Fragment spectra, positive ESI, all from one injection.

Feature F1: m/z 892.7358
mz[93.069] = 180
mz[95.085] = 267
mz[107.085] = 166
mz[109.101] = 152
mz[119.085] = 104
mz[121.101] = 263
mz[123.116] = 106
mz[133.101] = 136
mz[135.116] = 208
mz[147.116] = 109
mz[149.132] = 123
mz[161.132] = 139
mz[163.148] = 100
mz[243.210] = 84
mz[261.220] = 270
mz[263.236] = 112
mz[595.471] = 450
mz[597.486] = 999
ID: triacylglycerol; TG 54:8; C57H94O6; [M+NH4]+. Sum composition; the individual chains are not resolved. Retention time: 1577 s.
Peak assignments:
93.069 C7H9+
95.085 C7H11+
107.085 C8H11+
109.101 C8H13+
119.085 C9H11+
121.101 C9H13+
123.116 C9H15+
133.101 C10H13+
135.116 C10H15+
147.116 C11H15+
149.132 C11H17+
161.132 C12H17+
163.148 C12H19+
243.210 C18H27+
261.220 C18H29O+
263.236 C18H31O+
595.471 C39H63O4+
597.486 C39H65O4+

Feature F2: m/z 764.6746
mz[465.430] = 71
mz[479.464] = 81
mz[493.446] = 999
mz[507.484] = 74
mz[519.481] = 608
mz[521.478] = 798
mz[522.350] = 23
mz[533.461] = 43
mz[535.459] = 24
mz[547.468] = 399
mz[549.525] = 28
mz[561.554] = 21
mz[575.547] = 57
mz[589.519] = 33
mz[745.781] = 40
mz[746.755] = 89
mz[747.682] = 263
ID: Composition C47H90NO6+; not identified further. Likely class: Glycerolipids. Retention time: 1575 s.
Peak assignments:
465.430 C30H57O3+
547.468 C35H63O4+

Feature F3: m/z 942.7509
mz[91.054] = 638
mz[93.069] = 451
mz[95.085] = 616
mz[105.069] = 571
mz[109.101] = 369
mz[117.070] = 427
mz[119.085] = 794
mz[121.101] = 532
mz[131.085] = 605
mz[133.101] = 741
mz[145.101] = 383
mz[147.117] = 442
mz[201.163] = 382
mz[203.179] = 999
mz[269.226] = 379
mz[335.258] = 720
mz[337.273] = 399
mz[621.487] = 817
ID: Level 3: TG 58:11 | C61H96O6 | [M+NH4]+. Sum composition; the individual chains are not resolved. Retention time: 1579 s.
Peak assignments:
91.054 C7H7+
93.069 C7H9+
95.085 C7H11+
105.069 C8H9+
109.101 C8H13+
117.070 C9H9+
119.085 C9H11+
121.101 C9H13+
131.085 C10H11+
133.101 C10H13+
145.101 C11H13+
147.117 C11H15+
201.163 C15H21+
203.179 C15H23+
269.226 C20H29+
335.258 C21H35O3+
337.273 C21H37O3+
621.487 C41H65O4+

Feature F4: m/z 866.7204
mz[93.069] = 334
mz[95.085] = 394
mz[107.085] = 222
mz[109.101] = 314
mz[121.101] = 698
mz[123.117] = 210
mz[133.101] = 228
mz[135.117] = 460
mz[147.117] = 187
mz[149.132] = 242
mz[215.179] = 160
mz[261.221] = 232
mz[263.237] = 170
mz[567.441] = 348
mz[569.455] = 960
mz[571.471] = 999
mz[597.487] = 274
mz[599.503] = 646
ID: Level 3: TG 52:7 | C55H92O6 | [M+NH4]+. Retention time: 1571 s.
Peak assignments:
93.069 C7H9+
95.085 C7H11+
107.085 C8H11+
109.101 C8H13+
121.101 C9H13+
123.117 C9H15+
133.101 C10H13+
135.117 C10H15+
147.117 C11H15+
149.132 C11H17+
215.179 C16H23+
261.221 C18H29O+
263.237 C18H31O+
567.441 C37H59O4+
569.455 C37H61O4+
571.471 C37H63O4+
597.487 C39H65O4+
599.503 C39H67O4+

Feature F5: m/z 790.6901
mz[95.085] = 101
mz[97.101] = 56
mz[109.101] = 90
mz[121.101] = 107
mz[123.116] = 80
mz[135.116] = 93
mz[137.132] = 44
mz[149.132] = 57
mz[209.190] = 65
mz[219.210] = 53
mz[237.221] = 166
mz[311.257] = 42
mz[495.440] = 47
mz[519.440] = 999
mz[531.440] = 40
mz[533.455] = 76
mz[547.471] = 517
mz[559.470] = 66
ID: [M+NH4]+ of TG 46:3, C49H88O6 (rule-based lipid annotation). Sum composition; the individual chains are not resolved. Retention time: 1574 s.
Peak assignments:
95.085 C7H11+
97.101 C7H13+
109.101 C8H13+
121.101 C9H13+
123.116 C9H15+
135.116 C10H15+
137.132 C10H17+
149.132 C11H17+
209.190 C14H25O+
219.210 C16H27+
237.221 C16H29O+
311.257 C19H35O3+
495.440 C31H59O4+
519.440 C33H59O4+
531.440 C34H59O4+
533.455 C34H61O4+
547.471 C35H63O4+
559.470 C36H63O4+

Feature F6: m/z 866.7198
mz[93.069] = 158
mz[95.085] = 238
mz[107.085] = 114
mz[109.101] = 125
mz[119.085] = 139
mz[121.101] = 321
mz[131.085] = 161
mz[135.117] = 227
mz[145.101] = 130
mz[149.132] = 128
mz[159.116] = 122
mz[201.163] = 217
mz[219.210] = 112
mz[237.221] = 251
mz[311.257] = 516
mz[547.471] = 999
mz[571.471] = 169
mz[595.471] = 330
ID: Level 3: TG 52:7 | C55H92O6 | [M+NH4]+. Retention time: 1581 s.
Peak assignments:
93.069 C7H9+
95.085 C7H11+
107.085 C8H11+
109.101 C8H13+
119.085 C9H11+
121.101 C9H13+
131.085 C10H11+
135.117 C10H15+
145.101 C11H13+
149.132 C11H17+
159.116 C12H15+
201.163 C15H21+
219.210 C16H27+
237.221 C16H29O+
311.257 C19H35O3+
547.471 C35H63O4+
571.471 C37H63O4+
595.471 C39H63O4+

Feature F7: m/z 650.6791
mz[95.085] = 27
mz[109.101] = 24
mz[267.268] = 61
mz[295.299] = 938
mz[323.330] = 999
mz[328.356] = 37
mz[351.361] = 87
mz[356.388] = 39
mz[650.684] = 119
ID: Ion formula probably C43H88NO2+. Retention time: 1572 s.
Peak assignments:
267.268 C18H35O+
295.299 C20H39O+
323.330 C22H43O+
351.361 C24H47O+
650.684 C43H88NO2+ (precursor)

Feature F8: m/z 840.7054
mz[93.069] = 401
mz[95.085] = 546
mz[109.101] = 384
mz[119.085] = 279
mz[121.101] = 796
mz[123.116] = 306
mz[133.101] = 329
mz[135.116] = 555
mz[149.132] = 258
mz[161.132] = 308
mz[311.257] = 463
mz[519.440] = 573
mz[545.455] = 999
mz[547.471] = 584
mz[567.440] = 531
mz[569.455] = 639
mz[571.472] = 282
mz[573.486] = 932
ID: Level 3: TG 50:6 | C53H90O6 | [M+NH4]+. Retention time: 1573 s.
Peak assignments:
93.069 C7H9+
95.085 C7H11+
109.101 C8H13+
119.085 C9H11+
121.101 C9H13+
123.116 C9H15+
133.101 C10H13+
135.116 C10H15+
149.132 C11H17+
161.132 C12H17+
311.257 C19H35O3+
519.440 C33H59O4+
545.455 C35H61O4+
547.471 C35H63O4+
567.440 C37H59O4+
569.455 C37H61O4+
571.472 C37H63O4+
573.486 C37H65O4+

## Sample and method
Source given for the study: soil microbial community
Acquired on: LTQ Orbitrap Velos Pro
Treatment: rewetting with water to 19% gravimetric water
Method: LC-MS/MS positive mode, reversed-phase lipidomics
Material: arid grassland soil
Time: 30 min after wet-up
Title: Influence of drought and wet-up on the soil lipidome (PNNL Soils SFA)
Keywords: soil lipidomics, drought, wet-up
Accession: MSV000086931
